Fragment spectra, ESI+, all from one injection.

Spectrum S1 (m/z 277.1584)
strong (>30%): 219.117 [C17H15+ loss of C3H6O]
medium (5-30%): 204.093 [C16H12+•] 277.162 95.086 [C7H11+] 189.073 93.070 [C7H9+] 175.057 81.071 [C6H9+] 83.086 [C6H11+] 203.088 119.085 [C9H11+] 121.101 [C9H13+] 89.060 69.070 [C5H9+] 55.055 [C4H7+] 109.101 [C8H13+]
weak (<5%): 135.117 [C10H15+] 191.088 57.070 [C4H9+] 231.173 91.055 [C7H7+] 259.203 149.133 105.070 175.148 123.117 67.055 95.049
ID: Ion formula probably C20H21O+. Observed at 9.6 min.

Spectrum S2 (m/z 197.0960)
strong (>30%): 105.034 [C7H5O+ loss of C7H8] 119.049 [C8H7O+ loss of C6H6] 197.096 [C14H13O+ (precursor)]
medium (5-30%): 95.086
weak (<5%): 169.101 155.085 81.070 95.049 182.109 57.070 109.101
ID: Ion formula C14H13O+; adduct and structure open. Class: Benzene and substituted derivatives. Observed at 9.6 min.

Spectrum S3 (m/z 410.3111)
strong (>30%): 71.086 [C5H11+] 85.102 [C6H13+] 57.071 [C4H9+] 103.039 [C4H7O3+]
medium (5-30%): 74.097 69.070 [C5H9+] 83.086 [C6H11+] 87.045 [C4H7O2+] 59.050 [C3H7O+] 217.760 303.335 163.096 [C7H15O4+] 125.133 [C9H17+] 89.060 [C4H9O2+]
weak (<5%): 103.076 [C5H11O2+] 388.064 107.071 131.071 207.124 160.988 250.255 188.076 73.891 343.293
ID: Ion C20H44NO7+, likely [M+NH4]+ of C20H40O7; structure open. Observed at 9.7 min.

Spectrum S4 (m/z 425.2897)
strong (>30%): 109.102 [C8H13+] 67.055 [C5H7+]
medium (5-30%): 81.070 [C6H9+] 59.050 [C3H7O+] 173.117 [C9H17O3+] 83.086 [C6H11+] 95.086 [C7H11+] 119.086 [C9H11+] 69.071 [C5H9+] 93.070 [C7H9+] 79.055 [C6H7+] 357.147 155.107 [C9H15O2+] 107.086 [C8H11+] 74.097 222.863 55.055 [C4H7+]
weak (<5%): 71.050 [C4H7O+] 133.102 [C10H13+] 267.175 91.055 [C7H7+]
ID: Ion formula C24H41O6+; adduct and structure open. Observed at 9.7 min.

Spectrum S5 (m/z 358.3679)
strong (>30%): 358.368 [C22H48NO2+ (precursor)]
medium (5-30%): 88.076 74.097 106.086 57.071 [C4H9+] 340.358 [C22H46NO+ loss of H2O]
weak (<5%): 70.066 71.086 [C5H11+] 135.166 317.211 82.019
ID: Ion formula C22H48NO2+; adduct and structure open. Observed at 9.8 min.

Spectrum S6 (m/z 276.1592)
strong (>30%): 276.159 [C16H22NO3+ (precursor)] 124.039 [C6H6NO2+]
medium (5-30%): 138.055 [C7H8NO2+] 166.086 [C9H12NO2+] 69.070 [C5H9+] 73.029 [C3H5O2+] 202.123 [C13H16NO+ loss of C3H6O2] 192.102 [C11H14NO2+ loss of C5H8O] 261.134
weak (<5%): 185.933 152.070 [C8H10NO2+] 187.821 101.913 167.014 80.033 55.019 [C3H3O+] 79.904
ID: Ion formula C16H22NO3+; adduct and structure open. Observed at 9.8 min.

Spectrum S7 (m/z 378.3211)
strong (>30%): 73.065 [C4H9O+]
medium (5-30%): 55.055 [C4H7+] 74.097
weak (<5%): 145.122 [C8H17O2+]
ID: Ion formula C20H44NO5+; adduct and structure open. Observed at 9.8 min.
Chance of each structure: 1,6,11,16,21-pentaoxacyclopentacosane, C1CCOCCCCOCCCCOCCCCOCCCCOC1 as [M+NH4]+ (0.49); 4-[4-[4-[4-(4-aminobutoxy)butoxy]butoxy]butoxy]butan-1-ol, NCCCCOCCCCOCCCCOCCCCOCCCCO as [M+H]+ (0.06); something else (0.45)

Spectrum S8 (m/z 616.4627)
strong (>30%): 89.060 [C4H9O2+] 133.086 [C6H13O3+]
medium (5-30%): 71.086 [C5H11+] 85.102 [C6H13+] 57.071 [C4H9+] 177.112 [C8H17O4+] 87.045 [C4H7O2+]
weak (<5%): 73.065 [C4H9O+] 141.164 117.091 [C6H13O2+] 99.117 [C7H15+] 557.165
ID: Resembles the [M+NH4]+ spectrum of Polidocanol (CCCCCCCCCCCCOCCOCCOCCOCCOCCOCCOCCOCCOCCO, m/z 600.4681); the precursor differs by +O. That gives C30H62O11 ([M+NH4]+). Reads as an extra oxygen (hydroxylated or oxidized form). The formula is firmer than the structure. Observed at 9.8 min.

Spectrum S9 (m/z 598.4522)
strong (>30%): 57.034 [C3H5O+] 59.050 [C3H7O+]
medium (5-30%): 99.081 [C6H11O+] 157.122 [C9H17O2+] 115.075 [C6H11O2+] 81.070 [C6H9+] 74.097 117.091 [C6H13O2+]
weak (<5%): 69.070 57.070 303.332 115.085 97.065
ID: Ion C30H64NO10+, likely [M+NH4]+ of C30H60O10; structure open. Class: Organooxygen compounds. Observed at 9.8 min.
Chance of each structure for C30H60O10 [M+NH4]+: C=CCOCC(C)OCC(C)OCC(C)OCC(C)OCC(C)OCC(C)OCC(C)OCC(C)OCC(C)O (in silico) (0.18); C=CCOC(C)COC(C)COC(C)COC(C)COC(C)COC(C)COC(C)COC(C)COC(C)CO (in silico) (0.05); something else (0.77)

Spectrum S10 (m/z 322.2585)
strong (>30%): 103.039 [C4H7O3+] 119.070 [C5H11O3+] 87.045 [C4H7O2+] 71.086 [C5H11+]
medium (5-30%): 85.102 [C6H13+] 107.071 [C4H11O3+] 57.071 [C4H9+] 89.060 [C4H9O2+] 147.065 [C6H11O4+] 165.076 [C6H13O5+] 219.811 59.050 [C3H7O+]
weak (<5%): 299.061 109.101 99.117 73.108 188.889 63.986 82.896 56.902
ID: Ion C16H36NO5+, likely [M+NH4]+ of C16H32O5; structure open. Observed at 9.9 min.
Chance of each structure for C16H32O5 [M+NH4]+: 2-[2-(2-decoxyethoxy)ethoxy]acetic acid, CCCCCCCCCCOCCOCCOCC(=O)O (in silico) (0.13); something else (0.87)

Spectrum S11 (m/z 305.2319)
strong (>30%): 103.039 [C4H7O3+] 87.045 [C4H7O2+] 119.071 [C5H11O3+] 57.071 [C4H9+] 71.086 [C5H11+]
medium (5-30%): 89.060 [C4H9O2+] 85.102 [C6H13+] 107.071 [C4H11O3+] 59.050 [C3H7O+] 121.101 [C9H13+] 109.101 [C8H13+] 81.070 [C6H9+] 273.167 147.065 [C6H11O4+] 222.864 147.116 [C11H15+] 287.200 287.233 107.085 [C8H11+]
weak (<5%): 95.086 [C7H11+] 123.117 [C9H15+] 93.070 [C7H9+] 83.086 [C6H11+] 189.128 [C13H17O+] 143.085 159.117 162.056 77.039
ID: Ion C16H33O5+, likely [M+H]+ of C16H32O5; structure open. Class: Carboxylic acids and derivatives. Observed at 9.9 min.

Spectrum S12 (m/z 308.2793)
strong (>30%): 89.060 151.096 [C6H15O4+]
medium (5-30%): 71.086 [C5H11+] 57.071 [C4H9+] 85.102 [C6H13+] 133.086
weak (<5%): 107.070 [C4H11O3+] 220.059
ID: Ion C16H38NO4+, likely [M+NH4]+ of C16H34O4; structure open. Class: Organooxygen compounds. Observed at 9.9 min.
Chance of each structure for C16H34O4 [M+NH4]+: 2-[2-(2-decoxyethoxy)ethoxy]ethanol, CCCCCCCCCCOCCOCCOCCO (0.49); 2-[2-[2-(8-methylnonoxy)ethoxy]ethoxy]ethanol, CC(C)CCCCCCCOCCOCCOCCO (0.14); 2-[2-[2-(3-methylnonoxy)ethoxy]ethoxy]ethanol, CCCCCCC(C)CCOCCOCCOCCO (0.06); 2-[2-[2-(7-methylnonoxy)ethoxy]ethoxy]ethanol, CCC(C)CCCCCCOCCOCCOCCO (0.04); something else (0.27)

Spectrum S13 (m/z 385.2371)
strong (>30%): 159.117 [C12H15+] 95.086 [C7H11+] 173.132 [C13H17+] 183.117 [C14H15+] 267.211 [C20H27+] 225.164 [C17H21+] 169.101 [C13H13+]
medium (5-30%): 185.133 [C14H17+] 171.117 [C13H15+] 197.133 [C15H17+] 211.148 [C16H19+] 109.102 [C8H13+] 155.086 [C12H11+] 117.070 [C9H9+] 199.148 [C15H19+] 81.070 [C6H9+] 218.001 131.085 [C10H11+] 143.086 [C11H11+] 101.023 [C4H5O3+] 141.069 [C11H9+] 157.101 [C12H13+] 129.069 [C10H9+] 145.101 [C11H13+] 187.148 [C14H19+] 121.102 [C9H13+] 67.055 [C5H7+] 303.340
ID: Ion formula C24H33O4+; adduct and structure open. Observed at 9.9 min.

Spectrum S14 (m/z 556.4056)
strong (>30%): 71.086 [C5H11+] 85.102 [C6H13+] 57.071 [C4H9+] 103.039 [C4H7O3+]
medium (5-30%): 89.060 [C4H9O2+] 59.050 [C3H7O+] 69.070 [C5H9+] 133.086 [C6H13O3+] 87.045 [C4H7O2+] 83.086 [C6H11+] 74.097 147.065 [C6H11O4+]
weak (<5%): 177.112 [C8H17O4+] 303.332 185.189 103.076 [C5H11O2+] 97.102 186.226 125.133 68.980 101.012 73.066 54.913
ID: Ion C27H58NO10+, likely [M+NH4]+ of C27H54O10; structure open. Observed at 10.0 min.

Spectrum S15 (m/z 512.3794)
strong (>30%): 71.086 [C5H11+] 103.039 [C4H7O3+] 57.071 [C4H9+] 85.102 [C6H13+] 69.070 [C5H9+]
medium (5-30%): 89.060 [C4H9O2+] 59.050 [C3H7O+] 87.045 [C4H7O2+] 74.097 133.086 [C6H13O3+] 83.086 [C6H11+] 125.133 [C9H17+] 103.076 [C5H11O2+] 147.064 [C6H11O4+] 131.071 [C6H11O3+] 73.065 [C4H9O+] 97.101 [C7H13+] 127.149 220.038
ID: Ion C25H54NO9+, likely [M+NH4]+ of C25H50O9; structure open. Observed at 10.0 min.

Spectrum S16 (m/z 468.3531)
strong (>30%): 71.086 [C5H11+] 57.071 [C4H9+] 85.102 [C6H13+] 103.039 [C4H7O3+] 69.070 [C5H9+]
medium (5-30%): 59.050 [C3H7O+] 83.086 [C6H11+] 87.044 [C4H7O2+] 89.060 [C4H9O2+] 74.097 368.352 125.132 [C9H17+] 133.086 [C6H13O3+] 147.065 [C6H11O4+] 123.940
ID: Ion C23H50NO8+, likely [M+NH4]+ of C23H46O8; structure open. Class: Carboxylic acids and derivatives. Observed at 10.0 min.
Chance of each structure for C23H46O8 [M+NH4]+: CCCCCCCCCCOCC(C)OCCOCCOCCOCCOCC(=O)O (in silico) (0.15); something else (0.85)

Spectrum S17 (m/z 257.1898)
strong (>30%): 257.190 [C18H25O+ (precursor)]
medium (5-30%): 187.112 [C13H15O+ loss of C5H10] 239.179 [C18H23+ loss of H2O] 219.238 169.102 [C13H13+ loss of C5H12O]
weak (<5%): 227.143 [C16H19O+ loss of C2H6] 242.166 [C17H22O+•] 57.071 [C4H9+] 109.101 [C8H13+] 224.155 159.117 [C12H15+ loss of C6H10O] 197.132 [C15H17+ loss of C3H8O] 130.159 201.164 [C15H21+ loss of C3H4O] 204.955 105.071 [C8H9+] 107.086 [C8H11+] 122.887
ID: Ion formula C18H25O+; adduct and structure open. Observed at 10.0 min.
Chance of each structure for C18H24O [M+H]+: 4,6,6,7,8,8-hexamethyl-2,7-dihydro-1H-as-indacen-3-one, Cc1cc2c(c3c1C(=O)CC3)C(C)(C)C(C)C2(C)C (0.12); 4,6,6,7,8,8-hexamethyl-1,7-dihydrocyclopenta[g]isochromene, CC1=COCc2cc3c(cc21)C(C)(C)C(C)C3(C)C (0.08); something else (0.80)

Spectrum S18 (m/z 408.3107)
strong (>30%): 74.097 [C4H12N+]
medium (5-30%): 57.071 [C4H9+] 71.086 [C5H11+] 219.874 103.040 [C4H7O3+] 219.898 85.102 [C6H13+] 59.050 [C3H7O+] 299.749
ID: Ion formula C24H42NO4+; adduct and structure open. Observed at 10.0 min.

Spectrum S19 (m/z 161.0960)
strong (>30%): 161.096 [C11H13O+ (precursor)] 105.070 [C8H9+ loss of C3H4O] 133.101 [C10H13+ loss of CO]
medium (5-30%): 146.073 [C10H10O+•] 91.055 [C7H7+ loss of C4H6O] 131.086 [C10H11+ loss of CH2O]
weak (<5%): 133.065 121.065 [C8H9O+ loss of C3H4] 93.070 [C7H9+ loss of C4H4O] 128.062 119.086 [C9H11+ loss of C2H2O] 143.086 [C11H11+ loss of H2O] 118.078 117.070 [C9H9+ loss of C2H4O] 115.054 [C9H7+ loss of C2H6O] 145.064 [C10H9O+ loss of CH4] 79.055 [C6H7+ loss of C5H6O] 55.055 107.049 [C7H7O+ loss of C4H6] 107.086 [C8H11+ loss of C3H2O] 69.034 [C4H5O+ loss of C7H8]
ID: Level 3: related to the [M+H]+ ion of 4-Phenyl-3-buten-2-one, CC(=O)C=Cc1ccccc1, with +CH2 (+14.0157 Da). So [M+H]+ of C11H12O. Probably one more CH2 (methylated form or homolog); the site is not known. The link is tentative. Observed at 10.0 min.

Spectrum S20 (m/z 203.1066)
strong (>30%): 161.096 [C11H13O+ loss of C2H2O] 203.107 [C13H15O2+ (precursor)]
medium (5-30%): 175.112 [C12H15O+ loss of CO] 55.019 [C3H3O+] 133.101 [C10H13+ loss of C3H2O2]
weak (<5%): 105.070 [C8H9+ loss of C5H6O2] 160.088 147.081 146.073
ID: Ion formula C13H15O2+; adduct and structure open. Observed at 10.0 min.

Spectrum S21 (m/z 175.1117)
strong (>30%): 175.111 [C12H15O+ (precursor)]
medium (5-30%): 160.088 [C11H12O+•] 119.086 [C9H11+ loss of C3H4O] 105.070 [C8H9+ loss of C4H6O] 147.080 [C10H11O+ loss of C2H4] 133.101 [C10H13+ loss of C2H2O] 147.116 [C11H15+ loss of CO] 142.078 [C11H10+•] 121.065 [C8H9O+ loss of C4H6] 157.101 [C12H13+ loss of H2O] 133.065 [C9H9O+ loss of C3H6] 55.018 [C3H3O+] 146.072 [C10H10O+•] 151.940
weak (<5%): 145.064 [C10H9O+ loss of C2H6] 91.054 [C7H7+ loss of C5H8O] 146.091 107.086 [C8H11+ loss of C4H4O] 141.070 [C11H9+ loss of CH6O] 57.897 67.055 [C5H7+] 133.085 58.011 74.082
ID: Ion formula C12H15O+; adduct and structure open. May be an in-source fragment of S20. Observed at 10.0 min.

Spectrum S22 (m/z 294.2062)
strong (>30%): 221.117 [C13H17O3+ loss of C4H11N] 161.096 [C11H13O+] 57.071 [C4H9+] 203.106
medium (5-30%): 165.054 [C9H9O3+] 179.107 [C11H15O2+] 175.111 [C12H15O+]
weak (<5%): 159.909
ID: Ion formula C17H28NO3+; adduct and structure open. Class: Benzene and substituted derivatives. Observed at 10.1 min.

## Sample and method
Source given for the study: environmental samples
Instrument: Q Exactive HF
Preparation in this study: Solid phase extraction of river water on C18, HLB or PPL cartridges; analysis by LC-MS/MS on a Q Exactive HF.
Sample metadata: material: river water dissolved organic matter; extract: C18 solid phase extraction
Project: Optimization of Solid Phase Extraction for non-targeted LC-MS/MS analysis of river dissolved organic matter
